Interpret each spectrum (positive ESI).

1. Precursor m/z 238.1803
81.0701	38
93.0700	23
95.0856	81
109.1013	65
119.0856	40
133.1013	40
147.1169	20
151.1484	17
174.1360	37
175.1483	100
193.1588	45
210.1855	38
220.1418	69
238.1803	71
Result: Ion formula C14H24NO2+; adduct and structure open. It comes off at 7.7 min.
Peaks:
81.0701: C6H9+
93.0700: C7H9+
95.0856: C7H11+
109.1013: C8H13+
119.0856: C9H11+
133.1013: C10H13+
147.1169: C11H15+ (C3H9NO2 lost)
151.1484: C11H19+ (C3H5NO2 lost)
175.1483: C13H19+ (CH5NO2 lost)
193.1588: C13H21O+ (CH3NO lost)
210.1855: C13H24NO+ (CO lost)
238.1803: C14H24NO2+ precursor

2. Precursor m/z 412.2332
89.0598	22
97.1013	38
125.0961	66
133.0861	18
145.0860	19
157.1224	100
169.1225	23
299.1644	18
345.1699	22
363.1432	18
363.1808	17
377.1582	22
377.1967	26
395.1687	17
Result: Likely formula C21H30O7 ([M+NH4]+, ion C21H34NO7+). It comes off at 7.7 min.
Peaks:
89.0598: C4H9O2+
97.1013: C7H13+
125.0961: C8H13O+
133.0861: C6H13O3+
145.0860: C7H13O3+
157.1224: C9H17O2+
169.1225: C10H17O2+
299.1644: C19H23O3+
345.1699: C20H25O5+ (CH9NO2 lost)
363.1808: C20H27O6+ (CH7NO lost)
377.1967: C21H29O6+ (H2O + NH3 lost)
Candidates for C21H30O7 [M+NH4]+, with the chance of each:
Nigakilactone M, COC1=CC(C)C2CC3OC(=O)CC4(O)C(C)C(O)C(O)C(C2(C)C1=O)C34C: 8%
COC(=O)C(C)CCCC(C)C1c2cc(C(=O)O)c(O)c(O)c2C(C)CC1O: 5%
other: 87%

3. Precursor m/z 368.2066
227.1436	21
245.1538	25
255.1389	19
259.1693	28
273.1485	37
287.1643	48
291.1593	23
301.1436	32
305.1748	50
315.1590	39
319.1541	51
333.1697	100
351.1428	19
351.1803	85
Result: Likely formula C19H26O6 ([M+NH4]+, ion C19H30NO6+). It comes off at 7.7 min.
Peaks:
227.1436: C16H19O+
245.1538: C16H21O2+
255.1389: C17H19O2+
259.1693: C17H23O2+
273.1485: C17H21O3+ (C2H9NO3 lost)
287.1643: C18H23O3+ (CH7NO3 lost)
291.1593: C17H23O4+ (C2H7NO2 lost)
301.1436: C18H21O4+ (CH9NO2 lost)
305.1748: C18H25O4+ (CH5NO2 lost)
315.1590: C19H23O4+ (2 H2O + NH3 lost)
319.1541: C18H23O5+ (CH7NO lost)
333.1697: C19H25O5+ (H2O + NH3 lost)
351.1803: C19H27O6+ (NH3 lost)

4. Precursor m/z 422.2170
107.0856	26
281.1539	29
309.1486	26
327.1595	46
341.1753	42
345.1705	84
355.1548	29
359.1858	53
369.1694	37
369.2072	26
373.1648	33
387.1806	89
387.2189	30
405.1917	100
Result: Likely formula C22H28O7 ([M+NH4]+, ion C22H32NO7+). It comes off at 7.7 min.
Peaks:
107.0856: C8H11+
281.1539: C19H21O2+
309.1486: C20H21O3+
327.1595: C20H23O4+ (C2H9NO3 lost)
341.1753: C21H25O4+ (CH7NO3 lost)
345.1705: C20H25O5+ (C2H7NO2 lost)
355.1548: C21H23O5+ (CH9NO2 lost)
359.1858: C21H27O5+ (CH5NO2 lost)
369.1694: C22H25O5+ (2 H2O + NH3 lost)
373.1648: C21H25O6+ (CH7NO lost)
387.1806: C22H27O6+ (H2O + NH3 lost)
405.1917: C22H29O7+ (NH3 lost)

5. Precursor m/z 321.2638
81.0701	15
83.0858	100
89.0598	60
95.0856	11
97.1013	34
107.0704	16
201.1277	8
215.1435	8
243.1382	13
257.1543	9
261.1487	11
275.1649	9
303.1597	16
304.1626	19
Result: Likely formula C17H36O5 ([M+H]+, ion C17H37O5+). It comes off at 7.7 min.
Peaks:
81.0701: C6H9+
83.0858: C6H11+
95.0856: C7H11+
97.1013: C7H13+
107.0704: C4H11O3+

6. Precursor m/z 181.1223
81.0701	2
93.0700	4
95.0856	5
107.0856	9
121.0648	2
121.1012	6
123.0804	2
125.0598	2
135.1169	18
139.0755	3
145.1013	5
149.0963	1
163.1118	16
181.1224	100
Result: Neutral formula C11H16O2 ([M+H]+); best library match Dihydroactinidiolide, SMILES CC1(C)CCCC2(C)OC(=O)C=C12. No standard was run, so an isomer is possible. It comes off at 7.8 min.
Peaks:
81.0701: C6H9+
93.0700: C7H9+ (C4H8O2 lost)
95.0856: C7H11+ (C4H6O2 lost)
107.0856: C8H11+ (C3H6O2 lost)
121.0648: C8H9O+ (C3H8O lost)
121.1012: C9H13+ (C2H4O2 lost)
123.0804: C8H11O+ (C3H6O lost)
125.0598: C7H9O2+ (C4H8 lost)
135.1169: C10H15+ (CH2O2 lost)
139.0755: C8H11O2+ (C3H6 lost)
145.1013: C11H13+ (2 H2O lost)
163.1118: C11H15O+ (H2O lost)
181.1224: C11H17O2+ precursor

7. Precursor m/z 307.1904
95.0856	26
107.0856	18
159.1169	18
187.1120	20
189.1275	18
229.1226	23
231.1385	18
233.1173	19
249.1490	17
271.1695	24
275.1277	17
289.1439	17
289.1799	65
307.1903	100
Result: Ion formula C18H27O4+; adduct and structure open. It comes off at 7.8 min.
Peaks:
95.0856: C7H11+
107.0856: C8H11+
159.1169: C12H15+
187.1120: C13H15O+
189.1275: C13H17O+
229.1226: C15H17O2+ (C3H10O2 lost)
231.1385: C15H19O2+ (C3H8O2 lost)
233.1173: C14H17O3+ (C4H10O lost)
249.1490: C15H21O3+ (C3H6O lost)
271.1695: C18H23O2+ (2 H2O lost)
289.1799: C18H25O3+ (H2O lost)
307.1903: C18H27O4+ precursor

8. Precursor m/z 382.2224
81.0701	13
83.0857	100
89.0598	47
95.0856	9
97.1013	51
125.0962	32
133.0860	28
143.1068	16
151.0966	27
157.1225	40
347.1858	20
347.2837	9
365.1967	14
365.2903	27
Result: Likely formula C20H28O6 ([M+NH4]+, ion C20H32NO6+). It comes off at 7.8 min.
Peaks:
81.0701: C6H9+
83.0857: C6H11+
89.0598: C4H9O2+
95.0856: C7H11+
97.1013: C7H13+
125.0962: C8H13O+
133.0860: C6H13O3+
143.1068: C8H15O2+
151.0966: C6H15O4+
157.1225: C9H17O2+
347.1858: C20H27O5+ (H2O + NH3 lost)
365.1967: C20H29O6+ (NH3 lost)

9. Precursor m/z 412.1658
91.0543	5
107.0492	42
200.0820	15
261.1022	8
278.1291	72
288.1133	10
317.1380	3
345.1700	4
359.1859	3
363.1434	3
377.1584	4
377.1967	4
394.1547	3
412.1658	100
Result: C25H21N3O3, [M+H]+: Coelenteramide or an isomer (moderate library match). O=C(Cc1ccc(O)cc1)Nc1ncc(-c2ccc(O)cc2)nc1Cc1ccccc1. It comes off at 7.8 min.
Peaks:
91.0543: C7H7+
107.0492: C7H7O+
200.0820: C11H10N3O+
261.1022: C17H13N2O+
278.1291: C17H16N3O+
288.1133: C18H14N3O+
394.1547: C25H20N3O2+ (H2O lost)
412.1658: C25H22N3O3+ precursor

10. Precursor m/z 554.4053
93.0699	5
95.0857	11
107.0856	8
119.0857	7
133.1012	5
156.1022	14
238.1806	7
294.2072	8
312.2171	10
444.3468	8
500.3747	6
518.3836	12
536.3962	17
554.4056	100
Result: Ion formula C31H56NO7+; adduct and structure open. It comes off at 7.8 min.
Peaks:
93.0699: C7H9+
95.0857: C7H11+
107.0856: C8H11+
119.0857: C9H11+
133.1012: C10H13+
156.1022: C8H14NO2+
238.1806: C14H24NO2+
294.2072: C17H28NO3+
312.2171: C17H30NO4+
444.3468: C28H46NO3+
500.3747: C31H50NO4+ (3 H2O lost)
518.3836: C31H52NO5+ (2 H2O lost)
536.3962: C31H54NO6+ (H2O lost)
554.4056: C31H56NO7+ precursor

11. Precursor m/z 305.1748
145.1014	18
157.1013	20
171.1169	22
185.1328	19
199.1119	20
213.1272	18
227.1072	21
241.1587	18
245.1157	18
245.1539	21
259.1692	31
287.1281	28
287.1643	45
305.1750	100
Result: Ion formula C18H25O4+; adduct and structure open. It comes off at 7.8 min.
Peaks:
145.1014: C11H13+
157.1013: C12H13+
171.1169: C13H15+
185.1328: C14H17+
199.1119: C14H15O+
213.1272: C15H17O+ (C3H8O3 lost)
227.1072: C15H15O2+ (C3H10O2 lost)
241.1587: C17H21O+ (CH2O2 + H2O lost)
245.1539: C16H21O2+ (C2H4O2 lost)
259.1692: C17H23O2+ (CH2O2 lost)
287.1643: C18H23O3+ (H2O lost)
305.1750: C18H25O4+ precursor

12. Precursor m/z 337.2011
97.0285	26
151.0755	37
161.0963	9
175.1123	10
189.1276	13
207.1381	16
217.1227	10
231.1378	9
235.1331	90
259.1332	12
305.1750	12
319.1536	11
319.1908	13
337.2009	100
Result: Likely formula C19H28O5 ([M+H]+, ion C19H29O5+). It comes off at 7.8 min.
Peaks:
97.0285: C5H5O2+
151.0755: C9H11O2+
161.0963: C11H13O+
175.1123: C12H15O+
189.1276: C13H17O+
207.1381: C13H19O2+
217.1227: C14H17O2+
231.1378: C15H19O2+
235.1331: C14H19O3+
259.1332: C16H19O3+ (C3H10O2 lost)
305.1750: C18H25O4+ (CH4O lost)
319.1908: C19H27O4+ (H2O lost)
337.2009: C19H29O5+ precursor

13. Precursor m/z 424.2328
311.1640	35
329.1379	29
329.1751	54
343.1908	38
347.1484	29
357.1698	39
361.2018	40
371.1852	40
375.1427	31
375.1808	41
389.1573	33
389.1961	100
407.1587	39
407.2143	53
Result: Likely formula C22H30O7 ([M+NH4]+, ion C22H34NO7+). It comes off at 7.8 min.
Peaks:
311.1640: C20H23O3+
329.1379: C19H21O5+ (C3H13NO2 lost)
329.1751: C20H25O4+ (C2H9NO3 lost)
343.1908: C21H27O4+ (CH7NO3 lost)
347.1484: C19H23O6+ (C3H11NO lost)
357.1698: C21H25O5+ (CH9NO2 lost)
361.2018: C21H29O5+ (CH5NO2 lost)
371.1852: C22H27O5+ (2 H2O + NH3 lost)
375.1808: C21H27O6+ (CH7NO lost)
389.1961: C22H29O6+ (H2O + NH3 lost)

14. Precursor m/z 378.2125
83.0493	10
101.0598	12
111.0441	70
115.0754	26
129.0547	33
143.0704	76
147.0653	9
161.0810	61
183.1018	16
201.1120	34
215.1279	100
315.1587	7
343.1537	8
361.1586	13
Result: Likely formula C17H28O8 ([M+NH4]+, ion C17H32NO8+). It comes off at 7.8 min.
Peaks:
83.0493: C5H7O+
101.0598: C5H9O2+
111.0441: C6H7O2+
115.0754: C6H11O2+
129.0547: C6H9O3+
143.0704: C7H11O3+
147.0653: C6H11O4+
161.0810: C7H13O4+
183.1018: C10H15O3+
201.1120: C10H17O4+
215.1279: C11H19O4+
Candidates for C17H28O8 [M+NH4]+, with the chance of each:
COC(=O)CCCCC(=O)OCCCCOC(=O)CCCCC(=O)O (in silico): 7%
O=C(O)CCCCCC(=O)OCCCCOC(=O)CCCCC(=O)O (in silico): 4%
other: 89%

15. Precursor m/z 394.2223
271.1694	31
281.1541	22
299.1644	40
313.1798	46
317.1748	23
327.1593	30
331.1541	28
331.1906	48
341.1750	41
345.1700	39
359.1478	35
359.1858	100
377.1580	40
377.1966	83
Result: Likely formula C21H28O6 ([M+NH4]+, ion C21H32NO6+). It comes off at 7.9 min.
Peaks:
271.1694: C18H23O2+
281.1541: C19H21O2+
299.1644: C19H23O3+ (C2H9NO3 lost)
313.1798: C20H25O3+ (CH7NO3 lost)
317.1748: C19H25O4+ (C2H7NO2 lost)
327.1593: C20H23O4+ (CH9NO2 lost)
331.1541: C19H23O5+ (C2H9NO lost)
331.1906: C20H27O4+ (CH5NO2 lost)
341.1750: C21H25O4+ (2 H2O + NH3 lost)
345.1700: C20H25O5+ (CH7NO lost)
359.1858: C21H27O5+ (H2O + NH3 lost)
377.1966: C21H29O6+ (NH3 lost)

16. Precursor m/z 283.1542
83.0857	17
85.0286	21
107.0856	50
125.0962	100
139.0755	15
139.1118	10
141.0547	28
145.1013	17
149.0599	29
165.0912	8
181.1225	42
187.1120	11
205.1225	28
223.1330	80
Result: Ion formula C15H23O5+; adduct and structure open. It comes off at 7.9 min.
Peaks:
83.0857: C6H11+
85.0286: C4H5O2+
107.0856: C8H11+
125.0962: C8H13O+
139.0755: C8H11O2+
139.1118: C9H15O+
141.0547: C7H9O3+
145.1013: C11H13+
149.0599: C9H9O2+
165.0912: C10H13O2+
181.1225: C11H17O2+
187.1120: C13H15O+ (C2H8O4 lost)
205.1225: C13H17O2+ (C2H6O3 lost)
223.1330: C13H19O3+ (C2H4O2 lost)

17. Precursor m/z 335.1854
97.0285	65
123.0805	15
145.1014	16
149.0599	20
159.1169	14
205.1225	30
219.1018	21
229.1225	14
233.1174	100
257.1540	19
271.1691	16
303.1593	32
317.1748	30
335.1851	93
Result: Ion formula C19H27O5+; adduct and structure open. It comes off at 7.9 min.
Peaks:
97.0285: C5H5O2+
123.0805: C8H11O+
145.1014: C11H13+
149.0599: C9H9O2+
159.1169: C12H15+
205.1225: C13H17O2+
219.1018: C13H15O3+
229.1225: C15H17O2+
233.1174: C14H17O3+
257.1540: C17H21O2+ (C2H6O3 lost)
271.1691: C18H23O2+ (CH2O2 + H2O lost)
303.1593: C18H23O4+ (CH4O lost)
317.1748: C19H25O4+ (H2O lost)
335.1851: C19H27O5+ precursor

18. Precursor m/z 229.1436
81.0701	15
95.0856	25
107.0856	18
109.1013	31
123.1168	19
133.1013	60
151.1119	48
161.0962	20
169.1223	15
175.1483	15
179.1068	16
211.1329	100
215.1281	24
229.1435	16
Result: Likely formula C12H20O4 ([M+H]+, ion C12H21O4+). It comes off at 7.9 min.
Peaks:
81.0701: C6H9+
95.0856: C7H11+
107.0856: C8H11+
109.1013: C8H13+
123.1168: C9H15+
133.1013: C10H13+ (C2H8O4 lost)
151.1119: C10H15O+ (C2H6O3 lost)
161.0962: C11H13O+ (CH8O3 lost)
169.1223: C10H17O2+ (C2H4O2 lost)
179.1068: C11H15O2+ (CH6O2 lost)
211.1329: C12H19O3+ (H2O lost)
215.1281: C11H19O4+ (CH2 lost)
229.1435: C12H21O4+ precursor

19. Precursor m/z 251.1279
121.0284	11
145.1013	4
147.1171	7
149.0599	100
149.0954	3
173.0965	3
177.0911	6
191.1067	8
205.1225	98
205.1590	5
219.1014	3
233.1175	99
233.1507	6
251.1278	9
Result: Likely formula C14H18O4 ([M+H]+, ion C14H19O4+). It comes off at 7.9 min.
Peaks:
121.0284: C7H5O2+
145.1013: C11H13+
147.1171: C11H15+
149.0599: C9H9O2+
177.0911: C11H13O2+ (C3H6O2 lost)
191.1067: C12H15O2+ (C2H4O2 lost)
205.1225: C13H17O2+ (CH2O2 lost)
233.1175: C14H17O3+ (H2O lost)
251.1278: C14H19O4+ precursor
Candidates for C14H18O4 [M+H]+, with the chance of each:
5-(4-ethoxyphenyl)-3-methyl-5-oxopentanoic acid, CCOc1ccc(C(=O)CC(C)CC(=O)O)cc1: 22%
6-(4-ethoxyphenyl)-6-oxohexanoic acid, CCOc1ccc(C(=O)CCCCC(=O)O)cc1: 17%
other: 61%

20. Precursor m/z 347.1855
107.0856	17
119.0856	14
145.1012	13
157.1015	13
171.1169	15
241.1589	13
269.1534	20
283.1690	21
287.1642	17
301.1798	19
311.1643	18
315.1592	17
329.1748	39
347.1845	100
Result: Ion formula C20H27O5+; adduct and structure open. It comes off at 7.9 min.
Peaks:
107.0856: C8H11+
119.0856: C9H11+
145.1012: C11H13+
157.1015: C12H13+
171.1169: C13H15+
241.1589: C17H21O+
269.1534: C18H21O2+ (C2H6O3 lost)
283.1690: C19H23O2+ (CH2O2 + H2O lost)
287.1642: C18H23O3+ (C2H4O2 lost)
301.1798: C19H25O3+ (CH2O2 lost)
311.1643: C20H23O3+ (2 H2O lost)
315.1592: C19H23O4+ (CH4O lost)
329.1748: C20H25O4+ (H2O lost)
347.1845: C20H27O5+ precursor

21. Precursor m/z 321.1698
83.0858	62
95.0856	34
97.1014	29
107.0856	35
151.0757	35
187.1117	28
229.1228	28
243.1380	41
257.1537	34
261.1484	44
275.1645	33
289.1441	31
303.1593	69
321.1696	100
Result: Ion formula C18H25O5+; adduct and structure open. It comes off at 7.9 min.
Peaks:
83.0858: C6H11+
95.0856: C7H11+
97.1014: C7H13+
107.0856: C8H11+
151.0757: C9H11O2+
187.1117: C13H15O+
229.1228: C15H17O2+ (C3H8O3 lost)
243.1380: C16H19O2+ (C2H6O3 lost)
257.1537: C17H21O2+ (CH2O2 + H2O lost)
261.1484: C16H21O3+ (C2H4O2 lost)
275.1645: C17H23O3+ (CH2O2 lost)
289.1441: C17H21O4+ (CH4O lost)
303.1593: C18H23O4+ (H2O lost)
321.1696: C18H25O5+ precursor

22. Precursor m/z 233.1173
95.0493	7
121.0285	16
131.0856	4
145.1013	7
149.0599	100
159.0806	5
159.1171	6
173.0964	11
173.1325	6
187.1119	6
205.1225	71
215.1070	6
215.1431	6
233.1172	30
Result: Ion formula C14H17O3+; adduct and structure open. It comes off at 7.9 min.
Peaks:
95.0493: C6H7O+
121.0285: C7H5O2+
131.0856: C10H11+
145.1013: C11H13+ (C3H4O3 lost)
149.0599: C9H9O2+ (C5H8O lost)
159.0806: C11H11O+ (C3H6O2 lost)
159.1171: C12H15+ (C2H2O3 lost)
173.0964: C12H13O+ (C2H4O2 lost)
187.1119: C13H15O+ (CH2O2 lost)
205.1225: C13H17O2+ (CO lost)
215.1070: C14H15O2+ (H2O lost)
233.1172: C14H17O3+ precursor

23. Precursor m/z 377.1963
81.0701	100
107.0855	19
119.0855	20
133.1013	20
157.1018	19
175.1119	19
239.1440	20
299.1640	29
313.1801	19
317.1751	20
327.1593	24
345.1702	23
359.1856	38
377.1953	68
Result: Ion formula C21H29O6+; adduct and structure open. It comes off at 8.0 min.
Peaks:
81.0701: C6H9+
107.0855: C8H11+
119.0855: C9H11+
133.1013: C10H13+
157.1018: C12H13+
175.1119: C12H15O+
239.1440: C17H19O+
299.1640: C19H23O3+ (C2H6O3 lost)
313.1801: C20H25O3+ (CH2O2 + H2O lost)
317.1751: C19H25O4+ (C2H4O2 lost)
327.1593: C20H23O4+ (CH6O2 lost)
345.1702: C20H25O5+ (CH4O lost)
359.1856: C21H27O5+ (H2O lost)
377.1953: C21H29O6+ precursor

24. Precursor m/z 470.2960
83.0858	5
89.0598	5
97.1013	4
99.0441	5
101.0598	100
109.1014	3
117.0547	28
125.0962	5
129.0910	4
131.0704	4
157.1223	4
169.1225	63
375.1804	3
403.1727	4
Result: Likely formula C21H40O10 ([M+NH4]+, ion C21H44NO10+). It comes off at 8.0 min.
Peaks:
83.0858: C6H11+
89.0598: C4H9O2+
99.0441: C5H7O2+
101.0598: C5H9O2+
117.0547: C5H9O3+
125.0962: C8H13O+
129.0910: C7H13O2+
131.0704: C6H11O3+
157.1223: C9H17O2+
169.1225: C10H17O2+

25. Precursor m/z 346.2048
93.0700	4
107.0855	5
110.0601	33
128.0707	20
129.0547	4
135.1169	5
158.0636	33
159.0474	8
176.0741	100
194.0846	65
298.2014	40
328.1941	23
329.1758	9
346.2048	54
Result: Ion formula probably C17H32NO4S+. It comes off at 8.0 min.
Peaks:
93.0700: C7H9+
107.0855: C8H11+
110.0601: C6H8NO+
128.0707: C6H10NO2+
129.0547: C6H9O3+
135.1169: C10H15+
158.0636: C7H12NOS+
159.0474: C7H11O2S+
176.0741: C7H14NO2S+
194.0846: C7H16NO3S+
298.2014: C16H28NO4+ (CH4S lost)
328.1941: C17H30NO3S+ (H2O lost)
346.2048: C17H32NO4S+ precursor

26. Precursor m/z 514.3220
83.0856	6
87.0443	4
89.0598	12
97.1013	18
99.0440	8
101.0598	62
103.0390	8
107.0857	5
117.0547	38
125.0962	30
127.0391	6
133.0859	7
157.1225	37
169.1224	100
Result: Likely formula C23H44O11 ([M+NH4]+, ion C23H48NO11+). It comes off at 8.0 min.
Peaks:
83.0856: C6H11+
87.0443: C4H7O2+
89.0598: C4H9O2+
97.1013: C7H13+
99.0440: C5H7O2+
101.0598: C5H9O2+
103.0390: C4H7O3+
107.0857: C8H11+
117.0547: C5H9O3+
125.0962: C8H13O+
127.0391: C6H7O3+
133.0859: C6H13O3+
157.1225: C9H17O2+
169.1224: C10H17O2+

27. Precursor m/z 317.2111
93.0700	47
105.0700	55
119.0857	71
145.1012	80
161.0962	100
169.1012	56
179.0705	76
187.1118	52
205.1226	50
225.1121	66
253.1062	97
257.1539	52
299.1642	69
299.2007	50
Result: Ion formula C20H29O3+; adduct and structure open. It comes off at 8.0 min.
Peaks:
93.0700: C7H9+
105.0700: C8H9+
119.0857: C9H11+
145.1012: C11H13+
161.0962: C11H13O+
169.1012: C13H13+
179.0705: C10H11O3+
187.1118: C13H15O+
205.1226: C13H17O2+
257.1539: C17H21O2+ (C3H8O lost)
299.2007: C20H27O2+ (H2O lost)

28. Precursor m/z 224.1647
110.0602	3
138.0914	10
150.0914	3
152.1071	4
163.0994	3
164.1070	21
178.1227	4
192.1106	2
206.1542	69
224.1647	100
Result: Likely formula C13H21NO2 ([M+H]+, ion C13H22NO2+). It comes off at 8.1 min.
Peaks:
110.0602: C6H8NO+
138.0914: C8H12NO+ (C5H10O lost)
150.0914: C9H12NO+ (C4H10O lost)
152.1071: C9H14NO+ (C4H8O lost)
164.1070: C10H14NO+ (C3H8O lost)
178.1227: C11H16NO+ (C2H6O lost)
206.1542: C13H20NO+ (H2O lost)
224.1647: C13H22NO2+ precursor

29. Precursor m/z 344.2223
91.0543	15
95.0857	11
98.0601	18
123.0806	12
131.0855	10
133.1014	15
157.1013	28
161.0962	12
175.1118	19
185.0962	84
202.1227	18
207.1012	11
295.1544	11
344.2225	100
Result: Ion formula C21H30NO3+; adduct and structure open. It comes off at 8.1 min.
Peaks:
91.0543: C7H7+
95.0857: C7H11+
98.0601: C5H8NO+
123.0806: C8H11O+
131.0855: C10H11+
133.1014: C10H13+
157.1013: C12H13+
161.0962: C11H13O+
175.1118: C12H15O+
185.0962: C13H13O+
202.1227: C13H16NO+
207.1012: C12H15O3+
344.2225: C21H30NO3+ precursor

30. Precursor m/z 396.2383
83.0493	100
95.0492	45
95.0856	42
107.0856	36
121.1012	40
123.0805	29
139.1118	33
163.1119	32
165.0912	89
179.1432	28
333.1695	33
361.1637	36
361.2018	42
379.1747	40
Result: Ion formula C21H34NO6+; adduct and structure open. It comes off at 8.1 min.
Peaks:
83.0493: C5H7O+
95.0492: C6H7O+
95.0856: C7H11+
107.0856: C8H11+
121.1012: C9H13+
123.0805: C8H11O+
139.1118: C9H15O+
163.1119: C11H15O+
165.0912: C10H13O2+
179.1432: C12H19O+
333.1695: C19H25O5+ (C2H9NO lost)
361.2018: C21H29O5+ (H2O + NH3 lost)

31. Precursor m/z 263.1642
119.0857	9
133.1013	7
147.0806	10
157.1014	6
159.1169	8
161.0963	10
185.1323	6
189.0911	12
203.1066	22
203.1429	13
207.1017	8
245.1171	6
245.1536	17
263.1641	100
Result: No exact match. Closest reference: parthenolide, C=C1C(=O)OC2C1CCC(C)=CCCC1(C)OC21 ([M+H]+ 249.1485), shifted by +14.0157 (+CH2). That gives C16H22O3 ([M+H]+). The link is tentative. It comes off at 8.1 min.
Peaks:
119.0857: C9H11+
133.1013: C10H13+
147.0806: C10H11O+
157.1014: C12H13+
159.1169: C12H15+
161.0963: C11H13O+
185.1323: C14H17+ (C2H6O3 lost)
189.0911: C12H13O2+ (C4H10O lost)
203.1066: C13H15O2+ (C3H8O lost)
203.1429: C14H19O+ (C2H4O2 lost)
245.1536: C16H21O2+ (H2O lost)
263.1641: C16H23O3+ precursor

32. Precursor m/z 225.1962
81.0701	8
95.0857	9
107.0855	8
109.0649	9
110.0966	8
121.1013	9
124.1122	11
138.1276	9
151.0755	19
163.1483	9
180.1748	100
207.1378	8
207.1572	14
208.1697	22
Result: Ion formula C13H25N2O+; adduct and structure open. It comes off at 8.1 min.
Peaks:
81.0701: C6H9+
95.0857: C7H11+
107.0855: C8H11+
109.0649: C7H9O+
110.0966: C7H12N+
121.1013: C9H13+
124.1122: C8H14N+
138.1276: C9H16N+ (C4H9NO lost)
163.1483: C12H19+ (CH6N2O lost)
180.1748: C12H22N+ (CH3NO lost)
208.1697: C13H22NO+ (NH3 lost)

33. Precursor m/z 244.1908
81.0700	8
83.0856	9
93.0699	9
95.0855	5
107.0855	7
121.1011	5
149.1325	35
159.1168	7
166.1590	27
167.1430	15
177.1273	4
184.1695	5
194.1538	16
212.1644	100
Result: Likely formula C13H25NO3 ([M+H]+, ion C13H26NO3+). It comes off at 8.1 min.
Peaks:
81.0700: C6H9+
83.0856: C6H11+
93.0699: C7H9+
95.0855: C7H11+
107.0855: C8H11+
121.1011: C9H13+
149.1325: C11H17+ (C2H9NO3 lost)
159.1168: C12H15+ (CH11NO3 lost)
166.1590: C11H20N+ (C2H6O3 lost)
167.1430: C11H19O+ (C2H7NO2 lost)
177.1273: C12H17O+ (CH9NO2 lost)
184.1695: C11H22NO+ (C2H4O2 lost)
194.1538: C12H20NO+ (CH6O2 lost)
212.1644: C12H22NO2+ (CH4O lost)

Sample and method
Source given for the study: Ocean Environmental Samples
MS platform: Q Exactive
Study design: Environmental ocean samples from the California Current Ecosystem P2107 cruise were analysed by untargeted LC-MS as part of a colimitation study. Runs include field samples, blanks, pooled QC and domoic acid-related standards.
Method: Q Exactive
Title: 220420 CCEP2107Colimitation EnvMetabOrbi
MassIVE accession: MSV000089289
